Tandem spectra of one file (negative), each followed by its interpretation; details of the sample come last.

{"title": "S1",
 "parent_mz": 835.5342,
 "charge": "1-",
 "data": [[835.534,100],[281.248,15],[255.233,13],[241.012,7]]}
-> C43H80O13P-; most likely C43H81O13P as [M-H]-. No structure assigned. Class: Glycerophospholipids.
Peak assignments: m/z 835.534 C43H80O13P- (precursor); m/z 281.248 C18H33O2-; m/z 255.233 C16H31O2-; m/z 241.012 C6H10O8P-

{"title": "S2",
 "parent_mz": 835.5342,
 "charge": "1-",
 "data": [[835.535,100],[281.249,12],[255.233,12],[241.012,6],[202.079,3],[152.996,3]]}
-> Head-group and chain ions give phosphatidylinositol: PI 16:0_18:1, C43H81O13P, [M-H]-. Double-bond positions are not determined.
Peak assignments: m/z 835.535 C43H80O13P- (precursor); m/z 281.249 C18H33O2-; m/z 255.233 C16H31O2-; m/z 241.012 C6H10O8P-; m/z 152.996 C3H6O5P-

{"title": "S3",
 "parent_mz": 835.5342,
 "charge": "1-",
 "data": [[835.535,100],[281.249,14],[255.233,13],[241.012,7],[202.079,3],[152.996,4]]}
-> Level 3: PI 16:0_18:1 | C43H81O13P | [M-H]-. Chain lengths come from the fragments; sn-positions and double-bond positions are open.
Peak assignments: m/z 835.535 C43H80O13P- (precursor); m/z 281.249 C18H33O2-; m/z 255.233 C16H31O2-; m/z 241.012 C6H10O8P-; m/z 152.996 C3H6O5P-
